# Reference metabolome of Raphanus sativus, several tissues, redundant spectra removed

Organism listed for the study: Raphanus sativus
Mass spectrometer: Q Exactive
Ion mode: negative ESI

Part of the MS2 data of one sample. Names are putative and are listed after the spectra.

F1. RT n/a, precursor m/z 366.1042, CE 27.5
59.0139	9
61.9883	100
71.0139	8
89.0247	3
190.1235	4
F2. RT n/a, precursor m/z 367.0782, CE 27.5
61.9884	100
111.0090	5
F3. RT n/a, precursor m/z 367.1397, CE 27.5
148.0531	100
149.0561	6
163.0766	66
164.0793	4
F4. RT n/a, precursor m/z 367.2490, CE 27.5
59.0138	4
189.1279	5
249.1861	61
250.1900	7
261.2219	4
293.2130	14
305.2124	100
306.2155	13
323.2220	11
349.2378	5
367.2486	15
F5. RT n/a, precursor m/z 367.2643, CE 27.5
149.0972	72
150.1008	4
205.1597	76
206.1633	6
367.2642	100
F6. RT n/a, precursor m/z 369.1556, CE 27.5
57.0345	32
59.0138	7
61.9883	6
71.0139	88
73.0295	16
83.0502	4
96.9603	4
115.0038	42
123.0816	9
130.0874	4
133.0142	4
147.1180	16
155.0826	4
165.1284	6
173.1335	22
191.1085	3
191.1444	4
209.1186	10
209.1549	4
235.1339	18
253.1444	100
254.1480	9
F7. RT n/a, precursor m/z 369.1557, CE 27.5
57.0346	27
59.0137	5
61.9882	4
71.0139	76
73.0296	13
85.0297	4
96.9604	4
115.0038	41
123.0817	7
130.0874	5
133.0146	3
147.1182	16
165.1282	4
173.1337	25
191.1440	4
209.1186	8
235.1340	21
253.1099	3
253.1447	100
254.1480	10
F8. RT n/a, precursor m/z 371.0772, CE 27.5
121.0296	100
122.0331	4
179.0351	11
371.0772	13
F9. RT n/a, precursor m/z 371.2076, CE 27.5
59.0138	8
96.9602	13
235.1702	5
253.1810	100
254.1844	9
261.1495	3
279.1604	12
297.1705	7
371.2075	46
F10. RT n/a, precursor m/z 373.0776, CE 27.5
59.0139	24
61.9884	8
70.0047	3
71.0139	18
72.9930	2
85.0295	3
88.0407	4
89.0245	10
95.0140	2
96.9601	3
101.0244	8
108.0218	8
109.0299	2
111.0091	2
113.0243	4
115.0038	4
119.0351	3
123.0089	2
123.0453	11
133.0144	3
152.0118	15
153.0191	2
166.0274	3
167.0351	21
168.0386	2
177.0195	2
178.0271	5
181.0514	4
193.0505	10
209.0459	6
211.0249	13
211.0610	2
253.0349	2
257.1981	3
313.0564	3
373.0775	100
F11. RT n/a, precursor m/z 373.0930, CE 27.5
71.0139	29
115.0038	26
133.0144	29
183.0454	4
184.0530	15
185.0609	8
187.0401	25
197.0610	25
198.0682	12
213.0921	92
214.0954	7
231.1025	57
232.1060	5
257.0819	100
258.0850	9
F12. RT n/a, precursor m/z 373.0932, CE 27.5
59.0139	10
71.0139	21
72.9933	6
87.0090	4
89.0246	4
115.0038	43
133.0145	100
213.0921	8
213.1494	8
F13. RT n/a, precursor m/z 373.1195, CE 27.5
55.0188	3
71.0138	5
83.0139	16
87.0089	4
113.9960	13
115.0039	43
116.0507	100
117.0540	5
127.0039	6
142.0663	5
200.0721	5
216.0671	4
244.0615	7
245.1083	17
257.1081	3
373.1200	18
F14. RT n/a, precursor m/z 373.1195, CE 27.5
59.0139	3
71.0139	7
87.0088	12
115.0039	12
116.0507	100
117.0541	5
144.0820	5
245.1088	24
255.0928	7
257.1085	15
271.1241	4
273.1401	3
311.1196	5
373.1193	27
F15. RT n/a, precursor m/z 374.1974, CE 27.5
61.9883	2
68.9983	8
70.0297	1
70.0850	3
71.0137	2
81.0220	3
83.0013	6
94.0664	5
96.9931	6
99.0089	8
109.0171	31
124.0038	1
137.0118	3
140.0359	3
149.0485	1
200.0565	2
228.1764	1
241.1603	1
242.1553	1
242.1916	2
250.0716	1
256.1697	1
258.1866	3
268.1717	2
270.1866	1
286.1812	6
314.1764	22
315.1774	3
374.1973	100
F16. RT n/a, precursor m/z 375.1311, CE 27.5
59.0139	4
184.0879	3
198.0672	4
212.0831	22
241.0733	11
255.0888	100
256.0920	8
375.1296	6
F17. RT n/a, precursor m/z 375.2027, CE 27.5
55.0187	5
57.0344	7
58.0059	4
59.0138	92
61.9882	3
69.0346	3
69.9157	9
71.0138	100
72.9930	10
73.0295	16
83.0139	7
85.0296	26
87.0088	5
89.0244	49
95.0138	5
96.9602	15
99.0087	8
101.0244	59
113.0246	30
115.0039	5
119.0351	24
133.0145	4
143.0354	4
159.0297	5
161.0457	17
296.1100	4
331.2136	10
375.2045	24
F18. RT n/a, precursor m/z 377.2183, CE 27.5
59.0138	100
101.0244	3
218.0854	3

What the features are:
F1 (366.1042): Precursor ion composition C13H20NO11-; no structure assigned.
Peak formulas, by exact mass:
- 71.0139: C3H3O2-
- 59.0139: C2H3O2-
F2 (367.0782): Level 4: C15H15N2O9-.
Peak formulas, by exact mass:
- 111.0090: C5H3O3-
F3 (367.1397): Likely formula C18H24O8 ([M-H]-, ion C18H23O8-).
Peak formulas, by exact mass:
- 163.0766: C10H11O2-
- 148.0531: C9H8O2-•
F4 (367.2490): Composition C21H35O5-; not identified further.
Peak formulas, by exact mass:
- 367.2486: C21H35O5- (precursor)
- 305.2124: C19H29O3- (loss of C2H6O2)
- 293.2130: C18H29O3- (loss of C3H6O2)
- 249.1861: C16H25O2-
F5 (367.2643): Likely formula C25H36O2 ([M-H]-, ion C25H35O2-). Class: Benzene and substituted derivatives.
Peak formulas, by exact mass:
- 367.2642: C25H35O2- (precursor)
- 205.1597: C14H21O-
- 149.0972: C10H13O-
Chance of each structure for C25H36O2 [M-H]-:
- CC(C)(C)CC(C)(C)c1ccc(O)c(Cc2cc(C(C)(C)C)ccc2O)c1 (in silico): 18%
- CC(C)(C)c1cc(Cc2cccc(C(C)(C)C)c2O)c(O)c(C(C)(C)C)c1: 4%
- CC(C)(C)c1ccc(O)c(Cc2cc(C(C)(C)C)cc(C(C)(C)C)c2O)c1 (in silico): 3%
- not listed: 75%
F6 (369.1556): Composition C18H25O8-; not identified further.
Peak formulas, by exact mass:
- 253.1444: C14H21O4-
- 235.1339: C14H19O3-
- 209.1186: C12H17O3-
- 191.1444: C13H19O-
- 173.1335: C13H17-
- 165.1284: C11H17O-
- 147.1180: C11H15-
- 123.0816: C8H11O-
- 115.0038: C4H3O4-
- 73.0295: C3H5O2-
- 71.0139: C3H3O2-
- 59.0138: C2H3O2-
- 57.0345: C3H5O-
F7 (369.1557): Composition C18H25O8-; not identified further.
Peak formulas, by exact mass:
- 253.1447: C14H21O4-
- 235.1340: C14H19O3-
- 209.1186: C12H17O3-
- 191.1440: C13H19O-
- 173.1337: C13H17-
- 165.1282: C11H17O-
- 147.1182: C11H15-
- 123.0817: C8H11O-
- 115.0038: C4H3O4-
- 85.0297: C4H5O2-
- 73.0296: C3H5O2-
- 71.0139: C3H3O2-
- 59.0137: C2H3O2-
- 57.0346: C3H5O-
F8 (371.0772): Likely formula C19H16O8 ([M-H]-, ion C19H15O8-).
Peak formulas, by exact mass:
- 371.0772: C19H15O8- (precursor)
- 179.0351: C9H7O4-
- 121.0296: C7H5O2-
F9 (371.2076): Likely formula C19H32O7 ([M-H]-, ion C19H31O7-).
Peak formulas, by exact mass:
- 371.2075: C19H31O7- (precursor)
- 279.1604: C16H23O4- (loss of C3H8O3)
- 253.1810: C15H25O3-
- 235.1702: C15H23O2-
- 59.0138: C2H3O2-
F10 (373.0776): Composition C15H17O11-; not identified further.
Peak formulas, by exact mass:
- 373.0775: C15H17O11- (precursor)
- 313.0564: C13H13O9- (loss of C2H4O2)
- 211.0610: C10H11O5-
- 211.0249: C9H7O6-
- 209.0459: C10H9O5-
- 193.0505: C10H9O4-
- 181.0514: C9H9O4-
- 178.0271: C9H6O4-•
- 177.0195: C9H5O4-
- 167.0351: C8H7O4-
- 166.0274: C8H6O4-•
- 153.0191: C7H5O4-
- 152.0118: C7H4O4-•
- 133.0144: C4H5O5-
- 123.0453: C7H7O2-
- 119.0351: C4H7O4-
- 115.0038: C4H3O4-
- 113.0243: C5H5O3-
- 111.0091: C5H3O3-
- 109.0299: C6H5O2-
- 108.0218: C6H4O2-•
- 101.0244: C4H5O3-
- 95.0140: C5H3O2-
- 89.0245: C3H5O3-
- 85.0295: C4H5O2-
- 72.9930: C2HO3-
- 71.0139: C3H3O2-
- 59.0139: C2H3O2-
F11 (373.0930): Likely formula C19H18O8 ([M-H]-, ion C19H17O8-).
Peak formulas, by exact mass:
- 257.0819: C15H13O4-
- 213.0921: C14H13O2-
- 198.0682: C13H10O2-•
- 197.0610: C13H9O2-
- 187.0401: C11H7O3-
- 185.0609: C12H9O2-
- 184.0530: C12H8O2-•
- 133.0144: C4H5O5-
- 115.0038: C4H3O4-
- 71.0139: C3H3O2-
F12 (373.0932): Ion formula probably C19H17O8-.
Peak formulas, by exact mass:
- 213.0921: C14H13O2-
- 133.0145: C4H5O5-
- 115.0038: C4H3O4-
- 89.0246: C3H5O3-
- 72.9933: C2HO3-
- 71.0139: C3H3O2-
- 59.0139: C2H3O2-
F13 (373.1195): Likely formula C22H18N2O4 ([M-H]-, ion C22H17N2O4-). Class: Indoles and derivatives.
Peak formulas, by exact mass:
- 373.1200: C22H17N2O4- (precursor)
- 245.1083: C17H13N2-
- 244.0615: C13H10NO4-
- 200.0721: C12H10NO2-
- 142.0663: C10H8N-
- 127.0039: C5H3O4-
- 116.0507: C8H6N-
- 115.0039: C4H3O4-
- 113.9960: C4H2O4-•
- 87.0089: C3H3O3-
- 83.0139: C4H3O2-
- 71.0138: C3H3O2-
Chance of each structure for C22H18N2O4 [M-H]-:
- O=C1OC(Cc2c(Cc3c[nH]c4ccccc34)[nH]c3ccccc23)C(O)=C1O (in silico): 20%
- not listed: 80%
F14 (373.1195): Likely formula C22H18N2O4 ([M-H]-, ion C22H17N2O4-).
Peak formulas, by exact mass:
- 373.1193: C22H17N2O4- (precursor)
- 311.1196: C21H15N2O- (loss of CH2O3)
- 257.1085: C18H13N2-
- 255.0928: C18H11N2-
- 245.1088: C17H13N2-
- 144.0820: C10H10N-
- 116.0507: C8H6N-
- 115.0039: C4H3O4-
- 87.0088: C3H3O3-
- 71.0139: C3H3O2-
Chance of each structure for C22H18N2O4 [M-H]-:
- O=C1OC(Cc2c(Cc3c[nH]c4ccccc34)[nH]c3ccccc23)C(O)=C1O (in silico): 20%
- not listed: 80%
F15 (374.1974): Composition C21H28NO5-; not identified further.
Peak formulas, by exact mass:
- 374.1973: C21H28NO5- (precursor)
- 314.1764: C19H24NO3- (loss of C2H4O2)
- 286.1812: C18H24NO2- (loss of C3H4O3)
- 268.1717: C18H22NO-
- 258.1866: C17H24NO-
- 242.1916: C17H24N-
- 242.1553: C16H20NO-
- 200.0565: C8H10NO5-
- 140.0359: C6H6NO3-
- 109.0171: C5H3NO2-•
- 99.0089: C4H3O3-
- 96.9931: C4HO3-
- 94.0664: C6H8N-
- 83.0013: C3HNO2-•
- 71.0137: C3H3O2-
- 68.9983: C3HO2-
F16 (375.1311): [M-H]-, C17H20N4O6, Cc1cc2nc3c(=O)[nH]c(=O)nc-3n(CC(O)C(O)C(O)CO)c2cc1C, Riboflavin [level 2].
Peak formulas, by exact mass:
- 375.1296: C17H19N4O6- (precursor)
- 212.0831: C12H10N3O-
- 198.0672: C11H8N3O-
- 184.0879: C11H10N3-
- 59.0139: C2H3O2-
F17 (375.2027): Likely formula C18H32O8 ([M-H]-, ion C18H31O8-).
Peak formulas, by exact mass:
- 375.2045: C18H31O8- (precursor)
- 331.2136: C17H31O6- (loss of CO2)
- 161.0457: C6H9O5-
- 159.0297: C6H7O5-
- 143.0354: C6H7O4-
- 133.0145: C4H5O5-
- 119.0351: C4H7O4-
- 115.0039: C4H3O4-
- 113.0246: C5H5O3-
- 101.0244: C4H5O3-
- 99.0087: C4H3O3-
- 95.0138: C5H3O2-
- 89.0244: C3H5O3-
- 87.0088: C3H3O3-
- 85.0296: C4H5O2-
- 83.0139: C4H3O2-
- 73.0295: C3H5O2-
- 72.9930: C2HO3-
- 71.0138: C3H3O2-
- 59.0138: C2H3O2-
- 57.0344: C3H5O-
- 55.0187: C3H3O-
Chance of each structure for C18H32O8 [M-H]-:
- O=C(O)CCCCCCCC=CCCOC1OC(CO)C(O)C(O)C1O: 25%
- not listed: 75%
F18 (377.2183): Likely formula C18H34O8 ([M-H]-, ion C18H33O8-). Class: Fatty Acyls.
Peak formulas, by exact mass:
- 59.0138: C2H3O2-
